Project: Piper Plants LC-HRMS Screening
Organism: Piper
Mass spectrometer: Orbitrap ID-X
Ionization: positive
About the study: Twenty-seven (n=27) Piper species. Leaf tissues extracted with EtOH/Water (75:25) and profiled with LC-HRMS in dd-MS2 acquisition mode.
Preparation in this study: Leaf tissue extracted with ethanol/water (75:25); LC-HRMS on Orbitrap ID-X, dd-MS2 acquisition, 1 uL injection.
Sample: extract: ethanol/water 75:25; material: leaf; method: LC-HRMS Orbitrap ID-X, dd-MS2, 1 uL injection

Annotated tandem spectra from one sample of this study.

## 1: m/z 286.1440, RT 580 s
(286.144 3) (C17H20NO3+ (precursor)),
(237.989 2),
(201.055 100) (C12H9O3+ loss of C5H11N),
(201.033 3),
(173.060 6) (C11H9O2+),
(171.044 12) (C11H7O2+),
(159.044 6) (C10H7O2+),
(158.987 2),
(151.099 5),
(143.049 15) (C10H7O+),
(135.044 45) (C8H7O2+),
(115.054 13) (C9H7+),
(112.075 13) (C6H10NO+),
(98.961 2),
(86.096 6) (C5H12N+),
(84.081 6) (C5H10N+ tetrahydropyridinium (piperidine type)),
(69.069 9) (C5H9+)
Assignment: Putatively Piperine (C17H19NO3, [M+H]+): O=C(C=CC=Cc1ccc2c(c1)OCO2)N1CCCCC1

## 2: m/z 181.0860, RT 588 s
(151.075 91) (C9H11O2+ loss of CH2O),
(136.052 100) (C8H8O2+•),
(121.028 70) (C7H5O2+ loss of C3H8O),
(116.972 67),
(111.968 72),
(108.057 60) (C7H8O+•),
(107.049 56) (C7H7O+ loss of C3H6O2),
(98.961 21),
(95.049 24) (C6H7O+ loss of C4H6O2),
(91.054 73) (C7H7+ loss of C3H6O3),
(88.952 28),
(80.062 59),
(79.054 54) (C6H7+),
(78.046 99) (C6H6+•),
(70.942 72),
(65.038 32) (C5H5+),
(57.935 75),
(54.947 21)
Assignment: Ion formula C10H13O3+; adduct and structure open. May be an in-source fragment.

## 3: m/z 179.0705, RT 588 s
(151.075 29) (C9H11O2+ loss of CO),
(147.044 11) (C9H7O2+ loss of CH4O),
(136.052 8),
(123.080 11) (C8H11O+ loss of C2O2),
(123.044 22) (C7H7O2+ loss of C3H4O),
(121.065 20) (C8H9O+ loss of C2H2O2),
(119.049 33) (C8H7O+ loss of C2H4O2),
(108.057 9),
(105.070 10) (C8H9+ loss of C2H2O3),
(103.054 8) (C8H7+ loss of C2H4O3),
(95.049 21) (C6H7O+ loss of C4H4O2),
(91.054 100) (C7H7+ loss of C3H4O3),
(79.054 20) (C6H7+),
(68.997 10) (C3HO2+),
(67.054 15) (C5H7+),
(65.038 10) (C5H5+),
(55.934 25),
(55.018 12) (C3H3O+)
Assignment: Ion formula C10H11O3+; adduct and structure open. May be an in-source fragment.

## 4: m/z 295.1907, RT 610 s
(221.117 28) (C13H17O3+ loss of C4H10O),
(193.122 29) (C12H17O2+),
(175.112 52) (C12H15O+),
(165.055 21) (C9H9O3+),
(161.096 14) (C11H13O+),
(147.117 9) (C11H15+),
(139.112 33) (C9H15O+),
(137.059 25) (C8H9O2+),
(133.101 28) (C10H13+),
(121.101 14) (C9H13+),
(119.085 13) (C9H11+),
(101.023 81) (C4H5O3+),
(85.028 98) (C4H5O2+),
(83.085 21) (C6H11+),
(83.049 10) (C5H7O+),
(73.028 22) (C3H5O2+),
(57.070 100) (C4H9+),
(57.033 18) (C3H5O+)
Assignment: Ion formula C17H27O4+; adduct and structure open.

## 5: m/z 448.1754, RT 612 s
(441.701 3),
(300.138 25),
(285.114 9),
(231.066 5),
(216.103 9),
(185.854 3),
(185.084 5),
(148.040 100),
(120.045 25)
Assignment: No confident match or formula.

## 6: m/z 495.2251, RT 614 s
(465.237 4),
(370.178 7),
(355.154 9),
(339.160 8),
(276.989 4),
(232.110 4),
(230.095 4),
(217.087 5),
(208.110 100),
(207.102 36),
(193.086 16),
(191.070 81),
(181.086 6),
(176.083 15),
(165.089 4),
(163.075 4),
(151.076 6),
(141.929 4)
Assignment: No confident match or formula.

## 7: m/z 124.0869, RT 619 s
(124.087 41) (C6H10N3+ (precursor)),
(101.107 4),
(96.045 9),
(83.060 11) (C4H7N2+ loss of C2H3N),
(81.034 6),
(80.049 6) (C5H6N+ loss of CH4N2),
(67.054 14) (C5H7+ loss of CH3N3),
(56.049 100) (C3H6N+ loss of C3H4N2),
(55.054 5) (C4H7+ loss of C2H3N3),
(53.038 9) (C4H5+ loss of C2H5N3)
Assignment: Ion formula C6H10N3+; adduct and structure open.
Chance of each structure for C6H9N3 [M+H]+: 3,5,6-trimethyl-1,2,4-triazine, Cc1nnc(C)c(C)n1: 0.32; 2,4,6-trimethyl-1,3,5-triazine, Cc1nc(C)nc(C)n1: 0.06; none of these: 0.62

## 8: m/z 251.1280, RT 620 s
(177.127 8) (C12H17O+ loss of C2H2O3),
(159.117 7) (C12H15+ loss of C2H4O4),
(149.060 9) (C9H9O2+),
(135.116 3),
(135.044 5) (C8H7O2+),
(121.065 3),
(119.085 4) (C9H11+),
(107.085 5) (C8H11+),
(107.049 4),
(97.065 18) (C6H9O+),
(93.070 5) (C7H9+),
(91.054 3),
(81.070 34) (C6H9+),
(79.054 4),
(69.070 15) (C5H9+),
(68.997 15) (C3HO2+),
(57.070 100) (C4H9+),
(55.054 3)
Assignment: Likely formula C14H18O4 ([M+H]+, ion C14H19O4+).
Chance of each structure for C14H18O4 [M+H]+: 3,6-ditert-butylfuro[3,2-b]furan-2,5-dione, CC(C)(C)C1=C2OC(=O)C(C(C)(C)C)=C2OC1=O: 0.10; 1,4-ditert-butylfuro[3,4-c]furan-3,6-dione, CC(C)(C)C1=C2C(=O)OC(C(C)(C)C)=C2C(=O)O1: 0.07; C=CC1(C)COC(=O)C12OC(C(C)CC)=CC2=O: 0.06; none of these: 0.77

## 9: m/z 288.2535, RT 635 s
(270.244 2),
(227.201 11) (C14H27O2+ loss of C2H7NO),
(191.070 2),
(109.101 2) (C8H13+),
(106.086 100) (C4H12NO2+),
(95.085 4) (C7H11+),
(88.075 72) (C4H10NO+),
(85.101 1) (C6H13+),
(81.070 1) (C6H9+),
(71.085 2) (C5H11+),
(70.065 25) (C4H8N+),
(67.054 2) (C5H7+),
(57.070 9) (C4H9+)
Assignment: Level 2: Lauryl diethanolamide | C16H33NO3 | [M+H]+ | CCCCCCCCCCCC(=O)N(CCO)CCO Chain isomers are possible.

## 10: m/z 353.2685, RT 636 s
(173.133 14) (C13H17+),
(159.117 15) (C12H15+),
(149.132 23) (C11H17+),
(145.101 15) (C11H13+),
(135.117 34) (C10H15+),
(133.101 16) (C10H13+),
(131.085 20) (C10H11+),
(123.117 18) (C9H15+),
(121.101 41) (C9H13+),
(119.085 15) (C9H11+),
(109.101 44) (C8H13+),
(107.085 40) (C8H11+),
(95.085 78) (C7H11+),
(93.070 52) (C7H9+),
(91.054 16) (C7H7+),
(81.070 100) (C6H9+),
(79.054 34) (C6H7+),
(67.054 79) (C5H7+)
Assignment: Lipid MG 18:3 (C21H36O4, [M+H]+); chains and positions are not fixed.

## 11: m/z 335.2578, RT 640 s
(145.101 4) (C11H13+),
(135.117 8) (C10H15+),
(133.101 7) (C10H13+),
(131.086 7) (C10H11+),
(123.116 4) (C9H15+),
(121.101 19) (C9H13+),
(119.085 11) (C9H11+),
(109.101 22) (C8H13+),
(107.085 27) (C8H11+),
(105.070 12) (C8H9+),
(95.085 72) (C7H11+),
(93.070 57) (C7H9+),
(91.054 21) (C7H7+),
(83.085 6) (C6H11+),
(81.070 90) (C6H9+),
(79.054 50) (C6H7+),
(69.070 22) (C5H9+),
(67.054 100) (C5H7+)
Assignment: Ion formula C21H35O3+; adduct and structure open.

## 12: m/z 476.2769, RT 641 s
(335.259 100) (C21H35O3+),
(304.264 41),
(161.132 7) (C12H17+),
(149.132 9) (C11H17+),
(147.116 10) (C11H15+),
(135.117 15) (C10H15+),
(133.101 11) (C10H13+),
(123.117 9) (C9H15+),
(121.101 23) (C9H13+),
(109.101 29) (C8H13+),
(107.085 20) (C8H11+),
(105.070 8) (C8H9+),
(95.085 72) (C7H11+),
(93.070 33) (C7H9+),
(91.054 13) (C7H7+),
(81.070 65) (C6H9+),
(79.054 23) (C6H7+),
(69.069 12) (C5H9+)
Assignment: Lipid: LPE 18:3 (C23H42NO7P, [M+H]+). The chain is known only by its carbons and double bonds.

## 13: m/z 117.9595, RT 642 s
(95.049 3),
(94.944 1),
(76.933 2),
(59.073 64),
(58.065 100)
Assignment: No annotation.

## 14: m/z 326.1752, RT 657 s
(255.102 14) (C16H15O3+ loss of C4H9N),
(227.107 19) (C15H15O2+ loss of C5H9NO),
(213.091 14) (C14H13O2+),
(204.138 21) (C13H18NO+),
(197.096 11) (C14H13O+),
(187.076 31) (C12H11O2+),
(185.060 12) (C12H9O2+),
(165.115 9),
(161.060 18) (C10H9O2+),
(138.091 13) (C8H12NO+),
(135.044 62) (C8H7O2+),
(133.065 72) (C9H9O+),
(131.049 59) (C9H7O+),
(105.070 21) (C8H9+),
(103.054 15) (C8H7+),
(98.060 100) (C5H8NO+),
(72.081 59) (C4H10N+),
(70.065 22) (C4H8N+)
Assignment: Ion formula C20H24NO3+; adduct and structure open. Likely class: Benzodioxoles.

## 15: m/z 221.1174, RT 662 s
(163.038 8) (C9H7O3+ loss of C4H10),
(162.067 5),
(147.044 96) (C9H7O2+ loss of C4H10O),
(119.049 25) (C8H7O+),
(95.050 5) (C6H7O+),
(91.054 16) (C7H7+),
(57.070 100) (C4H9+)
Assignment: Ion formula C13H17O3+; adduct and structure open.

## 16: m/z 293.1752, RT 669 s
(280.927 1),
(237.111 2),
(219.174 100) (C15H23O+ loss of C2H2O3),
(209.117 4),
(203.165 1),
(203.143 30) (C14H19O+ loss of C3H6O3),
(191.106 4) (C12H15O2+),
(179.107 1),
(175.148 1),
(175.075 4) (C11H11O2+),
(163.112 26) (C11H15O+),
(161.131 2),
(147.081 2),
(135.044 4) (C8H7O2+),
(121.101 3),
(107.049 1),
(87.008 5) (C3H3O3+),
(57.070 74) (C4H9+)
Assignment: Likely formula C17H24O4 ([M+H]+, ion C17H25O4+).
Chance of each structure for C17H24O4 [M+H]+: 3-(3,5-ditert-butyl-4-hydroxyphenyl)-2-oxopropanoic acid, CC(C)(C)c1cc(CC(=O)C(=O)O)cc(C(C)(C)C)c1O: 0.48; none of these: 0.52

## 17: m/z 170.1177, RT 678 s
(125.097 5) (C8H13O+ loss of CH3NO),
(107.086 10) (C8H11+ loss of CH5NO2),
(97.102 8) (C7H13+ loss of C2H3NO2),
(93.070 7) (C7H9+ loss of C2H7NO2),
(93.058 12),
(92.050 9),
(91.055 5) (C7H7+ loss of C2H9NO2),
(86.060 7) (C4H8NO+ loss of C5H8O),
(83.086 17) (C6H11+ loss of C3H5NO2),
(81.070 12) (C6H9+ loss of C3H7NO2),
(79.054 35) (C6H7+ loss of C3H9NO2),
(69.070 5) (C5H9+),
(69.045 5),
(67.054 13) (C5H7+),
(57.070 15),
(55.935 10),
(55.054 100) (C4H7+),
(55.018 15) (C3H3O+)
Assignment: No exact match. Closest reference: Azelaic acid, O=C(O)CCCCCCCC(=O)O ([M+H-H2O]+ 171.1016), shifted by -0.9840 (+HN -O). Ion formula C9H16NO2+. Treat the relationship as a lead only.

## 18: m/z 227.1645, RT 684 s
(181.122 8) (C11H17O2+ loss of C2H6O),
(145.101 13) (C11H13+ loss of C2H10O3),
(135.117 15) (C10H15+ loss of C3H8O3),
(135.080 18),
(125.060 49) (C7H9O2+),
(111.080 8) (C7H11O+),
(111.044 100) (C6H7O2+),
(107.085 33) (C8H11+),
(105.070 7) (C8H9+),
(97.065 11) (C6H9O+),
(95.085 20) (C7H11+),
(93.070 22) (C7H9+),
(83.049 14) (C5H7O+),
(81.070 11) (C6H9+),
(79.054 7) (C6H7+),
(67.054 9) (C5H7+),
(57.070 26) (C4H9+),
(55.054 54) (C4H7+)
Assignment: Likely formula C13H22O3 ([M+H]+, ion C13H23O3+).

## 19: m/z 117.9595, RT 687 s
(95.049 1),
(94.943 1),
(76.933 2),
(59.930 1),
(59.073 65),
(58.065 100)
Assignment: Not annotated.

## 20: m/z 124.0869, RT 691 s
(124.087 100) (C6H10N3+ (precursor)),
(96.045 8),
(83.060 32) (C4H7N2+ loss of C2H3N),
(64.927 7)
Assignment: Ion formula C6H10N3+; adduct and structure open.

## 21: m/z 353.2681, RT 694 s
(261.221 14) (C18H29O+ loss of C3H8O3),
(159.117 15) (C12H15+),
(149.133 22) (C11H17+),
(145.101 17) (C11H13+),
(135.117 33) (C10H15+),
(133.101 16) (C10H13+),
(131.086 20) (C10H11+),
(123.117 18) (C9H15+),
(121.101 38) (C9H13+),
(119.086 15) (C9H11+),
(109.101 42) (C8H13+),
(107.085 38) (C8H11+),
(95.085 80) (C7H11+),
(93.070 53) (C7H9+),
(91.054 14) (C7H7+),
(81.070 100) (C6H9+),
(79.054 33) (C6H7+),
(67.054 76) (C5H7+)
Assignment: Lipid MG 18:3 (C21H36O4, [M+H]+); chains and positions are not fixed.

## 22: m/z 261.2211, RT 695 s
(163.148 21) (C12H19+ loss of C6H10O),
(149.132 25) (C11H17+),
(145.101 19) (C11H13+),
(135.117 40) (C10H15+),
(133.101 19) (C10H13+),
(131.085 23) (C10H11+),
(121.101 54) (C9H13+),
(119.085 20) (C9H11+),
(109.101 22) (C8H13+),
(107.085 67) (C8H11+),
(105.070 23) (C8H9+),
(95.085 54) (C7H11+),
(93.070 100) (C7H9+),
(91.054 32) (C7H7+),
(81.070 75) (C6H9+),
(79.054 73) (C6H7+),
(67.054 64) (C5H7+),
(55.054 25) (C4H7+)
Assignment: Ion formula C18H29O+; adduct and structure open.

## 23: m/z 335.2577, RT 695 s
(149.132 16) (C11H17+),
(147.117 10) (C11H15+),
(135.117 26) (C10H15+),
(133.101 13) (C10H13+),
(131.085 14) (C10H11+),
(121.101 28) (C9H13+),
(119.085 18) (C9H11+),
(109.101 33) (C8H13+),
(107.085 34) (C8H11+),
(105.070 13) (C8H9+),
(95.085 89) (C7H11+),
(93.070 49) (C7H9+),
(91.054 15) (C7H7+),
(83.085 8) (C6H11+),
(81.070 100) (C6H9+),
(79.054 41) (C6H7+),
(69.070 19) (C5H9+),
(67.054 84) (C5H7+)
Assignment: Ion formula C21H35O3+; adduct and structure open.

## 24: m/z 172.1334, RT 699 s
(130.966 3),
(109.101 18) (C8H13+ loss of CH5NO2),
(107.950 6),
(95.085 5) (C7H11+ loss of C2H7NO2),
(93.070 2),
(91.054 3),
(89.940 4),
(83.085 3),
(81.070 14) (C6H9+ loss of C3H9NO2),
(72.937 2),
(71.929 7),
(69.070 3),
(67.054 100) (C5H7+),
(65.038 2),
(59.049 4),
(57.070 3),
(57.033 3),
(55.054 23) (C4H7+)
Assignment: Ion formula C9H18NO2+; adduct and structure open.

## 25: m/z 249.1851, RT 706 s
(249.184 3) (C16H25O2+ (precursor)),
(193.122 39) (C12H17O2+ loss of C4H8),
(175.112 2),
(145.101 1),
(137.060 29) (C8H9O2+),
(118.078 2),
(86.060 2),
(57.070 100) (C4H9+)
Assignment: Ion formula C16H25O2+; adduct and structure open.

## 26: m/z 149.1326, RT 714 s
(121.102 11) (C9H13+ loss of C2H4),
(121.029 14),
(111.044 9),
(109.065 7),
(107.086 43) (C8H11+ loss of C3H6),
(105.070 20) (C8H9+ loss of C3H8),
(95.086 8) (C7H11+ loss of C4H6),
(95.049 27),
(93.070 100) (C7H9+ loss of C4H8),
(93.034 8),
(91.055 57) (C7H7+ loss of C4H10),
(81.070 40) (C6H9+ loss of C5H8),
(79.054 47) (C6H7+ loss of C5H10),
(77.039 6) (C6H5+ loss of C5H12),
(69.070 20) (C5H9+ loss of C6H8),
(67.054 12) (C5H7+ loss of C6H10),
(65.039 38) (C5H5+ loss of C6H12),
(55.054 35) (C4H7+ loss of C7H10)
Assignment: Ion formula C11H17+; adduct and structure open.

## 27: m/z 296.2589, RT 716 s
(153.127 23) (C10H17O+),
(135.117 37) (C10H15+),
(131.085 10) (C10H11+),
(121.101 27) (C9H13+),
(111.081 10) (C7H11O+),
(109.101 38) (C8H13+),
(107.085 52) (C8H11+),
(97.101 10) (C7H13+),
(97.065 13) (C6H9O+),
(95.085 56) (C7H11+),
(93.070 56) (C7H9+),
(83.085 40) (C6H11+),
(83.049 17) (C5H7O+),
(81.070 69) (C6H9+),
(79.054 42) (C6H7+),
(69.070 100) (C5H9+),
(67.054 76) (C5H7+),
(57.070 43) (C4H9+)
Assignment: Ion formula C18H34NO2+; adduct and structure open.

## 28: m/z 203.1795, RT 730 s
(161.133 8) (C12H17+ loss of C3H6),
(147.117 35) (C11H15+ loss of C4H8),
(133.101 26) (C10H13+ loss of C5H10),
(123.117 6) (C9H15+ loss of C6H8),
(121.101 13) (C9H13+ loss of C6H10),
(119.085 46) (C9H11+ loss of C6H12),
(109.101 44) (C8H13+ loss of C7H10),
(107.085 31) (C8H11+ loss of C7H12),
(105.070 100) (C8H9+ loss of C7H14),
(95.085 61) (C7H11+),
(93.070 26) (C7H9+),
(91.054 22) (C7H7+),
(81.070 47) (C6H9+),
(79.054 10) (C6H7+),
(69.070 13) (C5H9+),
(67.054 27) (C5H7+),
(57.070 4) (C4H9+),
(55.054 15) (C4H7+)
Assignment: Ion formula C15H23+; adduct and structure open.

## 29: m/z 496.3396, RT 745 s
(376.007 1),
(313.275 3),
(258.109 2),
(237.993 1),
(184.073 100) (C5H15NO4P+),
(137.911 1),
(133.086 3),
(125.000 5) (C2H6O4P+),
(104.107 71) (C5H14NO+),
(89.059 6),
(86.096 14) (C5H12N+)
Assignment: [M+H]+ of LPC 16:0, C24H50NO7P (rule-based lipid annotation).
